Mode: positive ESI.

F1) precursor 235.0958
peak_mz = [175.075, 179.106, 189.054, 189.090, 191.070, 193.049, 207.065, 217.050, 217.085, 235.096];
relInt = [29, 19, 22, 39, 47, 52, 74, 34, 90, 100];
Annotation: Composition C13H15O4+; not identified further. Confidence 1.00. It comes off at 10 s.
Peaks:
175.075 C11H11O2+ (loss of C2H4O2)
179.106 C11H15O2+ (loss of C2O2)
189.054 C11H9O3+ (loss of C2H6O)
189.090 C12H13O2+ (loss of CH2O2)
191.070 C11H11O3+ (loss of C2H4O)
193.049 C10H9O4+ (loss of C3H6)
207.065 C11H11O4+ (loss of C2H4)
217.085 C13H13O3+ (loss of H2O)
235.096 C13H15O4+ (precursor)

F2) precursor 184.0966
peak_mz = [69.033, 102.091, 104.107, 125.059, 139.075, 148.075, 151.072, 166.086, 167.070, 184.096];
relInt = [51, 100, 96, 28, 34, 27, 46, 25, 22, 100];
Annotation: Best ion formula, uncertain: C9H14NO3+. Confidence 0.78. It comes off at 15 s.
Peaks:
69.033 C4H5O+
102.091 C5H12NO+ (loss of C4H2O2)
125.059 C7H9O2+ (loss of C2H5NO)
139.075 C8H11O2+ (loss of CH3NO)
148.075 C9H10NO+ (loss of 2 H2O)
166.086 C9H12NO2+ (loss of H2O)
167.070 C9H11O3+ (loss of NH3)
184.096 C9H14NO3+ (precursor)

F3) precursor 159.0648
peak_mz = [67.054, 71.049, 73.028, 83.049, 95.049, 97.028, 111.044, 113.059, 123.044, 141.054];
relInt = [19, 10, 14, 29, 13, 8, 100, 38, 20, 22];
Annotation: Level 3: related to the [M+H-H2O]+ ion of Quinic acid, O=C(O)C1(O)CC(O)C(O)C(O)C1, with -O (-15.9949 Da). That gives C7H11O4+. Treat the relationship as a lead only. It comes off at 17 s.
Peaks:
67.054 C5H7+ (loss of C2H4O4)
71.049 C4H7O+ (loss of C3H4O3)
83.049 C5H7O+ (loss of C2H4O3)
95.049 C6H7O+ (loss of CH2O2 + H2O)
97.028 C5H5O2+ (loss of C2H6O2)
111.044 C6H7O2+ (loss of CH4O2)
113.059 C6H9O2+ (loss of CH2O2)
123.044 C7H7O2+ (loss of 2 H2O)
141.054 C7H9O3+ (loss of H2O)

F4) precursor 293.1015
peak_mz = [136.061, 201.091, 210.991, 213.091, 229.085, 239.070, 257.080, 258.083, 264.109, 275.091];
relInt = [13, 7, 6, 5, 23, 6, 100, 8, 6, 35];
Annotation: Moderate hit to Altenuene, COc1cc(O)c2c(c1)C1=CC(O)C(O)CC1(C)OC2=O; C15H16O6 as [M+H]+. The formula is firmer than the structure. It comes off at 19 s.
Peaks:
201.091 C13H13O2+ (loss of C2H4O4)
213.091 C14H13O2+ (loss of CH4O4)
229.085 C14H13O3+ (loss of CH2O2 + H2O)
239.070 C15H11O3+ (loss of 3 H2O)
257.080 C15H13O4+ (loss of 2 H2O)
275.091 C15H15O5+ (loss of H2O)

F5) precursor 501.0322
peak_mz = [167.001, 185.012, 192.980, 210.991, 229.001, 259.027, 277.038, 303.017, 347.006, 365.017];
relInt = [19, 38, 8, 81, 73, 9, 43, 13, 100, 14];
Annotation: No annotation. It comes off at 23 s.

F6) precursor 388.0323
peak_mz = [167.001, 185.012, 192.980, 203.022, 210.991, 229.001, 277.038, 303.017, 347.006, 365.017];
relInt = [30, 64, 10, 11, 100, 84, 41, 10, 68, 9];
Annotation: Not annotated. It comes off at 25 s.

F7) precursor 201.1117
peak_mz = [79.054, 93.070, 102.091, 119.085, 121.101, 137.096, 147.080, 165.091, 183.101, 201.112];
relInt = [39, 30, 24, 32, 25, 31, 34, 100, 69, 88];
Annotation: Composition C10H17O4+; not identified further. Confidence 1.00. It comes off at 26 s.
Peaks:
79.054 C6H7+
93.070 C7H9+
119.085 C9H11+ (loss of CH6O4)
121.101 C9H13+ (loss of CH4O4)
137.096 C9H13O+ (loss of CH2O2 + H2O)
147.080 C10H11O+ (loss of 3 H2O)
165.091 C10H13O2+ (loss of 2 H2O)
183.101 C10H15O3+ (loss of H2O)
201.112 C10H17O4+ (precursor)

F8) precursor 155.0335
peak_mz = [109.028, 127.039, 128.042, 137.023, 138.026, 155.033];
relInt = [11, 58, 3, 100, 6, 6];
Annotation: C7H7O4+; most likely C7H6O4 as [M+H]+. No structure assigned. Confidence 0.99. It comes off at 26 s.
Candidates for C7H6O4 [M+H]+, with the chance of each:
13% Xylaric acid, O=C(O)Cc1coccc1=O
87% none of these
Peaks:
109.028 C6H5O2+ (loss of CH2O2)
127.039 C6H7O3+ (loss of CO)
137.023 C7H5O3+ (loss of H2O)
155.033 C7H7O4+ (precursor)

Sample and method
Source: Alternaria
Acquired on: Q Exactive
Preparation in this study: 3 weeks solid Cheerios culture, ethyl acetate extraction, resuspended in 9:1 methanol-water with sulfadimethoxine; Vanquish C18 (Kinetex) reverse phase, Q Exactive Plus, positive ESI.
Time: 3 weeks
Material: fungal culture extract
Extract: ethyl acetate
Method: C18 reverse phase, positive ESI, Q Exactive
Data set: Chemical and Genetic Fungal Diversity
Accession: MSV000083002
